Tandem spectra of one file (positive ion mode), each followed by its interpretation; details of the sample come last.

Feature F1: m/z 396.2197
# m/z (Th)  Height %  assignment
75.950  3.6
333.152  6.6  C19H25O3S+ loss of C2H9NO
335.167  27.3  C19H27O3S+ loss of C2H7NO
337.183  100.0  C19H29O3S+ loss of C2H5NO
355.194  42.7  C19H31O4S+ loss of C2H3N
378.209  13.2  C21H32NO3S+ loss of H2O
Annotation: Formula only (level 4): ion C21H34NO4S+; adduct uncertain. It comes off at 6.7 min.

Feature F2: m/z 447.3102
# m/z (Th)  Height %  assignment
81.070  15.3  C6H9+
95.086  28.0  C7H11+
109.101  19.6  C8H13+
113.096  14.5  C7H13O+
121.102  14.8
135.117  18.2  C10H15+
145.101  15.5  C11H13+
147.116  25.4  C11H15+
159.117  22.0  C12H15+
161.133  20.5  C12H17+
175.111  18.1
211.148  21.4  C16H19+
251.179  16.7
253.196  29.4  C19H25+
255.210  18.2
269.190  39.4  C19H25O+
271.205  22.1
287.200  37.3  C19H27O2+
375.268  23.2
393.279  57.2  C27H37O2+ loss of 3 H2O
411.290  100.0  C27H39O3+ loss of 2 H2O
429.303  50.4
Annotation: Composition C27H43O5+; not identified further. Class: Steroids and steroid derivatives. Confidence 0.99. It comes off at 4.6 min.

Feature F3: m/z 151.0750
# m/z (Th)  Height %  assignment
77.999  1.4
79.055  0.5
81.070  1.0
87.005  9.0
93.070  1.5  C7H9+ loss of C2H2O2
95.050  0.6
95.086  15.3  C7H11+ loss of C2O2
96.010  0.8
99.014  1.1
105.070  2.4  C8H9+ loss of CH2O2
108.057  1.0
110.021  1.8
113.964  10.6
123.081  25.2  C8H11O+ loss of CO
131.974  2.6
151.076  100.0  C9H11O2+ precursor
Annotation: Composition C9H11O2+; not identified further. Confidence 1.00. It comes off at 7.9 min.

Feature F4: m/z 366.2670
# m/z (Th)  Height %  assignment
81.070  10.4  C6H9+
83.086  5.4  C6H11+
95.086  12.1  C7H11+
97.102  4.3  C7H13+
105.996  4.9  C2H4NO2S+
109.102  12.3  C8H13+
122.841  2.9
123.118  6.2  C9H15+
124.007  55.8  C2H6NO3S+
135.992  3.2
139.997  2.9
150.100  3.0
168.793  2.9
184.196  2.9
264.113  2.7
266.284  13.7  C18H36N+ loss of H4O4S
269.802  2.8
327.805  2.9
348.257  100.0  C18H38NO3S+ loss of H2O
366.266  33.3  C18H40NO4S+ precursor
Annotation: Likely formula C18H39NO4S ([M+H]+, ion C18H40NO4S+). Confidence 0.97. It comes off at 5.9 min.
Chance of each structure for C18H39NO4S [M+H]+: 2-amino-3-hydroxy-octadecane-1-sulfonate, CCCCCCCCCCCCCCCC(O)C(N)CS(=O)(=O)O 49% | none of these 51%

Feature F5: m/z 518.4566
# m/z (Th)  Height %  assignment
101.124  5.7
147.081  7.1  C10H11O+
160.922  5.0
165.091  27.9  C10H13O2+
207.102  100.0  C12H15O3+
473.400  25.5  C31H53O3+ loss of C2H7N
Annotation: Likely formula C33H56O3 ([M+NH4]+, ion C33H60NO3+). Confidence 0.85. It comes off at 9.7 min.
Chance of each structure for C33H56O3 [M+NH4]+: CC(=O)Oc1c(C)c(C)c2c(c1C)CCC(C)(CCCC(C)CCCCC(C)CCCCC(C)C)O2 (in silico) 10% | none of these 90%

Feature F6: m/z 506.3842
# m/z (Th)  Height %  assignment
81.071  9.1  C6H9+
83.086  5.9  C6H11+
95.086  14.5  C7H11+
97.102  7.0  C7H13+
109.102  6.0  C8H13+
121.101  5.9
123.117  8.6  C9H15+
149.096  10.9  C10H13O+
151.076  18.6  C9H11O2+
165.091  10.1  C10H13O2+
167.070  83.8  C9H11O3+
177.091  6.1  C11H13O2+
189.091  10.9  C12H13O2+
203.107  9.6  C13H15O2+
205.086  7.0  C12H13O3+
207.102  10.1  C12H15O3+
219.102  6.0  C13H15O3+
397.310  6.0  C27H41O2+
415.321  27.6  C27H43O3+ loss of C3H9NO2
425.305  16.7  C28H41O3+ loss of C2H11NO2
443.316  100.0  C28H43O4+ loss of C2H9NO
461.328  16.4  C28H45O5+ loss of C2H7N
Annotation: Best ion formula, uncertain: C30H52NO5+. Confidence 0.78. It comes off at 7.5 min.

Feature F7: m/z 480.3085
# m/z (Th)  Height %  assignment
81.071  7.0  C6H9+
83.086  5.2  C6H11+
93.070  2.4
95.086  11.3  C7H11+
97.102  4.7  C7H13+
104.108  2.0
107.086  2.3
109.101  6.3  C8H13+
121.102  4.6
123.117  2.3
135.117  3.1
149.097  2.4
149.133  2.7
155.011  6.0  C3H8O5P+
265.254  4.2
308.295  10.2  C20H38NO+
339.289  100.0  C21H39O3+
419.258  3.1
462.297  3.1
Annotation: Fragments are those of a lysophosphatidylethanolamine. Mass fits LPE 18:1, C23H46NO7P, as [M+H]+. It comes off at 6.0 min.

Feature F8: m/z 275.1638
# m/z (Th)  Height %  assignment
81.070  4.6  C6H9+
95.086  9.1  C7H11+
97.065  7.6  C6H9O+
107.086  4.5  C8H11+
109.102  2.7  C8H13+
121.101  5.0
133.102  4.0  C10H13+
145.101  2.7  C11H13+
147.080  4.1  C10H11O+
147.117  5.0  C11H15+
159.117  2.6  C12H15+
169.101  4.3  C13H13+
171.117  12.0  C13H15+
173.096  6.6  C12H13O+
173.132  4.0  C13H17+
187.148  3.4  C14H19+ loss of C3H4O3
211.148  7.9  C16H19+ loss of CH2O2 + H2O
217.122  4.3  C14H17O2+ loss of C3H6O
223.116  3.0
229.159  35.8  C16H21O+ loss of CH2O2
229.195  3.8
275.164  100.0  C17H23O3+ precursor
Annotation: Composition C17H23O3+; not identified further. Confidence 1.00. It comes off at 4.5 min.

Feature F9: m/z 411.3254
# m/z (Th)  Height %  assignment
81.071  23.2  C6H9+
95.086  30.5  C7H11+
107.086  26.5  C8H11+
109.102  24.4  C8H13+
119.086  14.7  C9H11+
121.101  25.0
133.101  17.0  C10H13+
135.117  32.7  C10H15+
147.117  29.2  C11H15+
149.133  21.6  C11H17+
159.117  17.1  C12H15+
161.133  28.2  C12H17+
173.133  13.8  C13H17+
175.148  20.3  C13H19+
187.148  14.0  C14H19+
201.163  18.1  C15H21+
203.179  16.7  C15H23+
215.179  28.0  C16H23+
255.210  15.7
257.226  22.8  C19H29+
337.290  18.2  C25H37+ loss of C3H6O2
411.325  100.0  C28H43O2+ precursor
Annotation: Composition C28H43O2+; not identified further. Class: Steroids and steroid derivatives. Confidence 1.00. It comes off at 5.9 min.

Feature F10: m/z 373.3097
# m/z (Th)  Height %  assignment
81.070  41.4  C6H9+
93.070  13.3  C7H9+
95.086  44.2  C7H11+
107.086  22.3  C8H11+
109.102  34.9  C8H13+
121.102  29.8
133.101  11.1  C10H13+
135.117  50.1  C10H15+
147.117  11.4  C11H15+
149.133  50.9  C11H17+
161.133  12.6  C12H17+
163.148  31.7  C12H19+
175.148  11.5  C13H19+
177.127  16.3  C12H17O+
177.164  14.7  C13H21+
189.165  15.6  C14H21+
209.154  19.3  C13H21O2+
217.195  10.8  C16H25+
263.200  11.1  C17H27O2+
323.274  24.1  C24H35+ loss of CH6O2
341.285  16.6  C24H37O+ loss of CH4O
373.310  100.0  C25H41O2+ precursor
Annotation: Composition C25H41O2+; not identified further. Confidence 1.00. It comes off at 7.4 min.
Chance of each structure: COC(=O)CCC(C)C1CCC2C3CCC4CC(O)CCC4(C)C3CCC12C as [M+H-H2O]+ 38% | COC(=O)CCC(C)C1CCC2C3CCC4CCCCC4(C)C3=CCC12C as [M+H]+ 7% | COC(=O)CCC(C)C1CCC2C3CCC4CCC(O)CC4(C)C3CCC12C as [M+H-H2O]+ 3% | CC(CCC(=O)OCO)C1CCC2C3CCC4CCCCC4(C)C3CCC12C as [M+H-H2O]+ 3% | COC(=O)CCC(C)C1CCC2C3CCC4(O)CCCCC4(C)C3CCC12C as [M+H-H2O]+ 3% | none of these 46%

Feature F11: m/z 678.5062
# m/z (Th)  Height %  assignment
81.071  14.9  C6H9+
83.086  8.4  C6H11+
85.102  7.0  C6H13+
95.086  19.7  C7H11+
97.102  5.7  C7H13+
109.102  8.9  C8H13+
111.117  3.1
123.117  5.1  C9H15+
137.133  3.3
268.264  3.2
299.259  3.1
537.488  100.0  C34H65O4+
Annotation: PE 31:0, C36H72NO8P, [M+H]+; phosphatidylethanolamine by its class-specific fragments. Only the total of carbons and double bonds is known. It comes off at 9.0 min.

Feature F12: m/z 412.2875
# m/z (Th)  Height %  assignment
79.055  2.8  C6H7+
81.071  4.4  C6H9+
95.086  3.5  C7H11+
102.055  3.2  C4H8NO2+
104.053  45.4  C4H10NS+
109.102  5.7  C8H13+
133.032  37.3  C5H9O2S+
149.096  4.9
150.058  100.0  C5H12NO2S+
150.100  2.5
245.227  3.0  C18H29+
301.074  2.2
318.280  2.8  C21H36NO+ loss of C2H6O2S
364.284  15.3  C22H38NO3+ loss of CH4S
366.284  3.3
412.286  3.5  C23H42NO3S+ precursor
Annotation: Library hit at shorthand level: FA 18:2 amide of methionine | C23H41NO3S | [M+H]+. The chain is known only by its carbons and double bonds. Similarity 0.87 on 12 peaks. It comes off at 7.2 min.

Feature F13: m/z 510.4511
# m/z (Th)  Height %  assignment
104.107  15.4  C5H14NO+
142.027  20.2  C6H6O4+•
149.096  100.0  C10H13O+
189.128  3.9
411.363  18.8  C29H47O+ loss of C2H13NO3
429.374  3.4
Annotation: The ion is best explained as C31H60NO4+. It comes off at 6.5 min.

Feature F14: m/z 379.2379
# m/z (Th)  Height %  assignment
225.079  3.7
251.082  71.5  C15H11N2O2+
291.149  2.3
308.152  100.0  C19H20N2O2+•
309.161  5.8  C19H21N2O2+ loss of C5H10
361.228  2.3
379.238  87.1  C24H31N2O2+ precursor
Annotation: Likely formula C24H30N2O2 ([M+H]+, ion C24H31N2O2+). Confidence 0.98. It comes off at 8.2 min.
Chance of each structure for C24H30N2O2 [M+H]+: 1,4-bis(pentylamino)anthracene-9,10-dione, CCCCCNc1ccc(NCCCCC)c2c1C(=O)c1ccccc1C2=O 51% | 1,4-bis(3-methylbutylamino)anthracene-9,10-dione, CC(C)CCNc1ccc(NCCC(C)C)c2c1C(=O)c1ccccc1C2=O 10% | none of these 39%

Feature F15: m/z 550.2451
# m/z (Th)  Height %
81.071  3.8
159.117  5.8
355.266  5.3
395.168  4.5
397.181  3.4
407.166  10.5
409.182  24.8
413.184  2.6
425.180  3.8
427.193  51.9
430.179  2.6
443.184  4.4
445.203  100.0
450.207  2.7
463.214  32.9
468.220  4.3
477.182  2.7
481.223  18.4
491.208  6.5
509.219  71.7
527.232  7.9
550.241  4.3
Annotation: Not annotated. It comes off at 5.0 min.

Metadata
Source: Mus musculus
Mass spectrometer: Q Exactive
This injection: material: feces; health: healthy; treatment: normal diet (control); diet phase: returned to normal diet; extract: methanol-water (4:1); method: C18 reverse phase, ESI positive, Q Exactive, microflow; time: day 82
Study: 09182020 Mouse diet study microflow
